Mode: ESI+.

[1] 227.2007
tall (50-100%): m/z 69.0702 [C5H9+ loss of C9H18O2] 83.0857 [C6H11+ loss of C8H16O2] 95.0854 [C7H11+ loss of C7H16O2]
medium (15-50%): m/z 55.0547 [C4H7+ loss of C10H20O2] 56.9653 57.0704 [C4H9+ loss of C10H18O2] 67.0546 [C5H7+ loss of C9H20O2] 71.0859 [C5H11+ loss of C9H16O2] 81.0700 [C6H9+ loss of C8H18O2] 85.1012 [C6H13+ loss of C8H14O2] 93.0699 [C7H9+ loss of C7H18O2] 97.0649 [C6H9O+ loss of C8H18O] 97.1012 [C7H13+ loss of C7H14O2] 107.0855 [C8H11+ loss of C6H16O2] 109.1013 [C8H13+ loss of C6H14O2] 121.1011 [C9H13+ loss of C5H14O2] 135.1169 139.1120 [C9H15O+ loss of C5H12O] 149.1329 [C11H17+ loss of C3H10O2] 163.0027 186.1850 191.1793 [C14H23+ loss of 2 H2O]
Assignment: Composition C14H27O2+; not identified further. tR 325 s.

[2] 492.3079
tall (50-100%): m/z 104.1070 [C5H14NO+] 184.0734 [C5H15NO4P+]
medium (15-50%): m/z 86.0966 [C5H12N+]
short (0-15%): m/z 60.0812 [C3H10N+] 124.9997 [C2H6O4P+] 309.2420 474.2987 [C24H45NO6P+ loss of H2O] 492.3097 [C24H47NO7P+ (precursor)]
Assignment: [M+H]+ of LPC 16:2, C24H46NO7P (rule-based lipid annotation). tR 331 s.

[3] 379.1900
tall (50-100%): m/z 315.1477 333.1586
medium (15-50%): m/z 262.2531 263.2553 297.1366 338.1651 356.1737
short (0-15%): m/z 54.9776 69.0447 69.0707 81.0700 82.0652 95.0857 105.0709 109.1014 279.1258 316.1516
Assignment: Unassigned. tR 316 s.

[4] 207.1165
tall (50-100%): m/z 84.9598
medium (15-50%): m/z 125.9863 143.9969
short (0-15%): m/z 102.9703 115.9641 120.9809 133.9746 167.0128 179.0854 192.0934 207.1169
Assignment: No confident match or formula. tR 339 s.

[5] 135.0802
tall (50-100%): m/z 107.0855 [C8H11+ loss of CO]
short (0-15%): m/z 71.0294 79.0544 91.0543 [C7H7+ loss of C2H4O] 105.0700 [C8H9+ loss of CH2O] 108.0888 109.0648 135.0805 [C9H11O+ (precursor)]
Assignment: Composition C9H11O+; not identified further. Likely class: Benzene and substituted derivatives. tR 333 s.

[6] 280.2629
tall (50-100%): m/z 67.0547 [C5H7+] 69.0703 [C5H9+] 81.0701 [C6H9+ loss of C12H25NO] 95.0856 [C7H11+ loss of C11H23NO] 109.1012 [C8H13+ loss of C10H21NO]
medium (15-50%): m/z 55.0548 [C4H7+] 57.0704 [C4H9+] 83.0856 [C6H11+ loss of C12H23NO] 93.0699 [C7H9+ loss of C11H25NO] 97.1012 [C7H13+ loss of C11H21NO] 107.0855 [C8H11+ loss of C10H23NO] 119.0856 [C9H11+ loss of C9H23NO] 121.1011 [C9H13+ loss of C9H21NO] 123.1170 [C9H15+ loss of C9H19NO] 133.1015 [C10H13+ loss of C8H21NO] 135.1169 [C10H15+ loss of C8H19NO] 147.1170 [C11H15+ loss of C7H19NO] 149.1323 [C11H17+ loss of C7H17NO] 161.1327 245.2262 [C18H29+ loss of H2O + NH3] 263.2368 [C18H31O+ loss of NH3] 280.2630 [C18H34NO+ (precursor)]
Assignment: Composition C18H34NO+; not identified further. Likely class: Fatty Acyls. tR 319 s.

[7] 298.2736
tall (50-100%): m/z 57.0704 [C4H9+] 69.0702 [C5H9+] 81.0701 [C6H9+] 83.0857 [C6H11+] 95.0856 [C7H11+] 97.1012 [C7H13+] 109.1013 [C8H13+ loss of C10H23NO2]
medium (15-50%): m/z 55.0548 [C4H7+] 67.0546 [C5H7+] 71.0858 [C5H11+] 93.0699 [C7H9+] 107.0856 [C8H11+ loss of C10H25NO2] 111.1169 [C8H15+ loss of C10H21NO2] 119.0853 [C9H11+ loss of C9H25NO2] 121.1012 [C9H13+ loss of C9H23NO2] 123.1167 [C9H15+ loss of C9H21NO2] 133.1012 [C10H13+ loss of C8H23NO2] 147.1168 [C11H15+ loss of C7H21NO2] 155.1431 [C10H19O+ loss of C8H17NO] 161.1324 [C12H17+ loss of C6H19NO2] 245.2263 [C18H29+ loss of 2 H2O + NH3] 263.2368 [C18H31O+ loss of H2O + NH3]
Assignment: Composition C18H36NO2+; not identified further. tR 319 s.

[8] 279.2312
tall (50-100%): m/z 67.0546 [C5H7+] 81.0700 [C6H9+ loss of C12H22O2] 95.0855 [C7H11+ loss of C11H20O2] 279.2286
medium (15-50%): m/z 71.0858 [C5H11+] 85.1013 [C6H13+ loss of C12H18O2] 93.0698 [C7H9+ loss of C11H22O2] 99.0804 [C6H11O+ loss of C12H20O] 107.0855 [C8H11+ loss of C10H20O2] 109.1012 [C8H13+ loss of C10H18O2] 113.0960 [C7H13O+ loss of C11H18O] 121.1012 [C9H13+ loss of C9H18O2] 123.1167 [C9H15+ loss of C9H16O2] 133.1011 [C10H13+ loss of C8H18O2] 135.1167 [C10H15+ loss of C8H16O2] 137.1324 [C10H17+ loss of C8H14O2] 147.1167 [C11H15+ loss of C7H16O2] 261.2205 [C18H29O+ loss of H2O]
short (0-15%): m/z 69.0702 [C5H9+] 83.0857 [C6H11+ loss of C12H20O2] 91.0542 [C7H7+ loss of C11H24O2] 173.1322
Assignment: Composition C18H31O2+; not identified further. Likely class: Fatty Acyls. tR 333 s.

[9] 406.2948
tall (50-100%): m/z 406.2954 [C24H40NO4+ (precursor)]
medium (15-50%): m/z 374.2685 [C23H36NO3+ loss of CH4O]
short (0-15%): m/z 58.0656 [C3H8N+] 81.0704 [C6H9+] 121.1016 132.8961 159.0867 171.1404 237.7845 288.6907 314.2481 [C21H32NO+ loss of C3H8O3] 342.2432 [C22H32NO2+ loss of C2H8O2] 375.2703
Assignment: C24H40NO4+; most likely C24H39NO4 as [M+H]+. No structure assigned. Likely class: Prenol lipids. tR 318 s.
Possible structures for C24H39NO4 [M+H]+ (probability): CCN1CC2(C)CCC(OC)C34C5CC6C(OC)CC(OC)(C(CC23)C14)C5C6O (0.14); none of these (0.86)

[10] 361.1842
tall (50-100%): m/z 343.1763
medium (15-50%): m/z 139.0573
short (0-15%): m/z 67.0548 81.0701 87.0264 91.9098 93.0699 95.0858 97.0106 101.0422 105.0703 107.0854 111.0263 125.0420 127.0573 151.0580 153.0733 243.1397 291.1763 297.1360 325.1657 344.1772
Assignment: Unassigned. tR 328 s.

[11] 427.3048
tall (50-100%): m/z 69.0339 [C4H5O+] 81.0701 [C6H9+] 83.0493 [C5H7O+] 95.0856 [C7H11+] 129.0545 [C6H9O3+]
medium (15-50%): m/z 55.0547 [C4H7+] 57.0340 [C3H5O+] 67.0547 [C5H7+] 69.0703 [C5H9+] 81.0336 [C5H5O+] 83.0858 [C6H11+] 85.0285 [C4H5O2+] 93.0698 [C7H9+] 97.1012 [C7H13+] 107.0857 [C8H11+] 109.1013 [C8H13+] 111.0441 [C6H7O2+] 121.1013 [C9H13+] 133.1012 [C10H13+] 147.1168 [C11H15+] 245.2268 [C18H29+ loss of C6H14O6] 263.2363 [C18H31O+ loss of C6H12O5]
Assignment: Composition C24H43O6+; not identified further. Likely class: Fatty Acyls. tR 315 s.
Possible structures (probability): CCCCCC=CCC=CCCCCCCCC(=O)OC(CO)C1OCC(O)C1O as [M+H]+ (0.09); CCCCCCC(O)CC=CCCCCCCCC(=O)OC(CO)C1OCC(O)C1O as [M+H-H2O]+ (0.04); none of these (0.87)

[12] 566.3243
tall (50-100%): m/z 104.1070 [C5H14NO+] 184.0733
medium (15-50%): m/z 86.0966 [C5H12N+]
short (0-15%): m/z 59.0495 60.0812 [C3H10N+] 89.0597 124.9999 548.3120 566.3260 [C28H50NNaO7P+ (precursor)]
Assignment: Composition C28H50NNaO7P+; not identified further. Likely class: Glycerophospholipids. tR 313 s.

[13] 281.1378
tall (50-100%): m/z 107.0856 [C8H11+ loss of C7H10O5] 135.0804 [C9H11O+ loss of C6H10O4]
medium (15-50%): m/z 69.0338 [C4H5O+]
short (0-15%): m/z 55.0548 57.0340 [C3H5O+] 61.0289 [C2H5O2+] 67.0546 71.0495 81.0337 [C5H5O+] 81.0701 [C6H9+] 83.0493 [C5H7O+ loss of C10H14O4] 85.0285 [C4H5O2+ loss of C11H16O3] 87.0441 91.0390 [C3H7O3+ loss of C12H14O2] 95.0856 [C7H11+ loss of C8H10O5] 99.0441 [C5H7O2+ loss of C10H14O3] 109.1012 111.0441 [C6H7O2+ loss of C9H14O3] 119.0856 [C9H11+ loss of C6H10O5] 129.0546 [C6H9O3+ loss of C9H12O2] 136.0838 147.0652 [C6H11O4+ loss of C9H10O]
Assignment: Composition C15H21O5+; not identified further. tR 335 s.
Possible structures for C15H22O6 [M+H-H2O]+ (probability): Cc1ccc(C2OC(CO)C(O)C(C(O)CO)O2)cc1C (0.27); Cc1ccc(C2OCC(O)C(C(O)C(O)CO)O2)cc1C (0.09); Cc1ccc(C2OCC(O)C(C(O)C(O)CO)O2)c(C)c1 (0.07); none of these (0.57)

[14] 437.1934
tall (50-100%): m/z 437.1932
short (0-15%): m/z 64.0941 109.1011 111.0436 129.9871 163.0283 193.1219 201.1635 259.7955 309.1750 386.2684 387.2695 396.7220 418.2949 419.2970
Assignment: No confident match or formula. tR 322 s.

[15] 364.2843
tall (50-100%): m/z 346.2743 [C22H36NO2+ loss of H2O]
medium (15-50%): m/z 314.2476 [C21H32NO+ loss of CH6O2] 364.2850 [C22H38NO3+ (precursor)]
short (0-15%): m/z 123.0446 323.1451 347.2785
Assignment: C22H38NO3+; most likely C22H37NO3 as [M+H]+. No structure assigned. tR 340 s.

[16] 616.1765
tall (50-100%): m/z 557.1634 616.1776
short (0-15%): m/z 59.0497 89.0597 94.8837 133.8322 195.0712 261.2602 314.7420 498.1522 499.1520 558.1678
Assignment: Not annotated. tR 325 s.

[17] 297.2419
tall (50-100%): m/z 81.0701 [C6H9+] 95.0856 [C7H11+] 109.1012 [C8H13+ loss of C10H20O3] 279.2314 [C18H31O2+ loss of H2O]
medium (15-50%): m/z 57.0704 [C4H9+] 67.0546 [C5H7+] 69.0702 [C5H9+] 71.0494 [C4H7O+] 83.0857 [C6H11+] 85.0649 [C5H9O+] 93.0700 [C7H9+] 97.1013 [C7H13+] 107.0855 [C8H11+ loss of C10H22O3] 121.1012 [C9H13+ loss of C9H20O3] 123.1169 [C9H15+ loss of C9H18O3] 133.1012 [C10H13+ loss of C8H20O3] 135.1167 [C10H15+ loss of C8H18O3] 149.1325 [C11H17+ loss of C7H16O3] 232.9281 255.1777 256.1810 261.2214 [C18H29O+ loss of 2 H2O]
Assignment: Composition C18H33O3+; not identified further. tR 336 s.

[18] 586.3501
tall (50-100%): m/z 104.1070 [C5H14NO+] 184.0733 [C5H15NO4P+]
medium (15-50%): m/z 86.0965 [C5H12N+]
short (0-15%): m/z 60.0812 [C3H10N+] 105.1102 125.0000 [C2H6O4P+] 185.0765 550.3266 568.3397 [C30H51NO7P+ loss of H2O]
Assignment: [M+H]+ of PC 22:4, C30H52NO8P. tR 319 s.

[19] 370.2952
tall (50-100%): m/z 85.0286 [C4H5O2+]
medium (15-50%): m/z 370.2983 [C21H40NO4+ (precursor)]
short (0-15%): m/z 60.0812 [C3H10N+] 81.0701 95.0857 [C7H11+] 109.1013 311.2207
Assignment: [M+H]+ of CAR 14:1, C21H39NO4 (rule-based lipid annotation). tR 339 s.

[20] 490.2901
tall (50-100%): m/z 104.1070 [C5H14NO+]
medium (15-50%): m/z 146.9817 [C2H5NaO4P+] 431.2168 [C19H37NaO7P+ loss of C3H9N]
short (0-15%): m/z 86.0965 [C5H12N+] 285.2414 432.2203 490.2891 [C22H46NNaO7P+ (precursor)]
Assignment: C22H46NO7P, seen as [M+Na]+: LPC 14:0. (lysophosphatidylcholine). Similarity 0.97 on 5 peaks. tR 339 s.

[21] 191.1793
tall (50-100%): m/z 135.1169 [C10H15+ loss of C4H8]
medium (15-50%): m/z 83.0857 [C6H11+ loss of C8H12] 105.9630 107.0855 [C8H11+ loss of C6H12] 121.1012 [C9H13+ loss of C5H10] 191.1794 [C14H23+ (precursor)]
short (0-15%): m/z 55.0548 57.0704 69.0702 [C5H9+ loss of C9H14] 93.0699 [C7H9+ loss of C7H14] 95.0855 [C7H11+ loss of C7H12] 97.1011 107.0493 109.1013 [C8H13+ loss of C6H10] 119.0857 [C9H11+ loss of C5H12] 128.0193 135.0807 136.1203 149.0960 149.1326 [C11H17+ loss of C3H6] 149.9525 167.9633
Assignment: Composition C14H23+; not identified further. tR 321 s.

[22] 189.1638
tall (50-100%): m/z 189.1638 [C14H21+ (precursor)]
medium (15-50%): m/z 95.0856 [C7H11+ loss of C7H10] 107.0855 [C8H11+ loss of C6H10] 133.1012 [C10H13+ loss of C4H8] 147.1167 [C11H15+ loss of C3H6] 149.0235
short (0-15%): m/z 56.9652 67.0546 [C5H7+ loss of C9H14] 69.0702 [C5H9+ loss of C9H12] 79.0544 [C6H7+ loss of C8H14] 81.0701 [C6H9+ loss of C8H12] 91.0544 [C7H7+ loss of C7H14] 93.0699 [C7H9+ loss of C7H12] 105.0700 [C8H9+ loss of C6H12] 109.1012 [C8H13+ loss of C6H8] 119.0856 [C9H11+ loss of C5H10] 121.1011 [C9H13+ loss of C5H8] 145.1013 [C11H13+ loss of C3H8] 148.0869 161.1324 [C12H17+ loss of C2H4] 171.1166 172.0866
Assignment: Composition C14H21+; not identified further. tR 330 s.

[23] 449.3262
tall (50-100%): m/z 271.2054 [C19H27O+ loss of C8H18O4] 289.2161 [C19H29O2+ loss of C8H16O3]
medium (15-50%): m/z 253.1952 431.3169 [C27H43O4+ loss of H2O]
short (0-15%): m/z 85.0647 89.0594 107.0855 113.0598 129.0534 145.1012 [C11H13+] 147.1171 [C11H15+] 159.1172 [C12H15+] 171.1169 173.1328 250.1785 272.2082 290.2221 331.3757 373.2722 413.3038 449.3249 [C27H45O5+ (precursor)]
Assignment: Composition C27H45O5+; not identified further. Likely class: Steroids and steroid derivatives. tR 317 s.

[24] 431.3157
tall (50-100%): m/z 253.1950 [C19H25+ loss of C8H18O4] 271.2056 [C19H27O+ loss of C8H16O3]
medium (15-50%): m/z 85.0649 [C5H9O+] 113.0600 [C6H9O2+] 289.2161 [C19H29O2+ loss of C8H14O2] 395.2940 [C27H39O2+ loss of 2 H2O] 413.3063 [C27H41O3+ loss of H2O] 431.3147 [C27H43O4+ (precursor)]
short (0-15%): m/z 69.0703 [C5H9+] 81.0700 [C6H9+] 95.0855 [C7H11+] 105.0699 [C8H9+] 107.0855 [C8H11+] 121.1013 [C9H13+] 147.1166 [C11H15+] 159.1162 [C12H15+] 161.1327 [C12H17+] 171.1172 [C13H15+] 173.1327 [C13H17+] 215.1792 [C16H23+] 272.2088 283.2422 [C21H31+ loss of C6H12O4]
Assignment: Composition C27H43O4+; not identified further. Likely class: Steroids and steroid derivatives. tR 329 s.

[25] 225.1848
tall (50-100%): m/z 81.0701 [C6H9+ loss of C8H16O2] 95.0855 [C7H11+ loss of C7H14O2] 109.1013 [C8H13+ loss of C6H12O2]
medium (15-50%): m/z 55.0547 [C4H7+ loss of C10H18O2] 67.0546 [C5H7+ loss of C9H18O2] 69.0702 [C5H9+ loss of C9H16O2] 71.0495 [C4H7O+ loss of C10H18O] 83.0857 [C6H11+ loss of C8H14O2] 93.0699 [C7H9+ loss of C7H16O2] 97.1012 [C7H13+ loss of C7H12O2] 107.0854 [C8H11+ loss of C6H14O2] 123.1168 [C9H15+ loss of C5H10O2] 133.1010 189.1639 [C14H21+ loss of 2 H2O] 225.1837 [C14H25O2+ (precursor)]
short (0-15%): m/z 57.0705 [C4H9+ loss of C10H16O2] 113.9633 121.1012 [C9H13+ loss of C5H12O2] 147.1167 [C11H15+ loss of C3H10O2] 149.1323 [C11H17+ loss of C3H8O2] 156.9755 201.9722
Assignment: Composition C14H25O2+; not identified further. tR 330 s.

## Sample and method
Sample origin: Mus musculus
Mass spectrometer: Q Exactive
Preparation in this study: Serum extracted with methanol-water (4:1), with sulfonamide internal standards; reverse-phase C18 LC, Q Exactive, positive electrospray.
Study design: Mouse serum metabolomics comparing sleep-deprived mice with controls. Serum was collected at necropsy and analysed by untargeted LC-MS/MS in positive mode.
Run details: method: C18 reverse phase, positive mode, Q Exactive; material: serum; extract: methanol-water (4:1); strain: C57BL/6N; treatment: sleep deprivation
Project: ONR Primary - plasma
Repository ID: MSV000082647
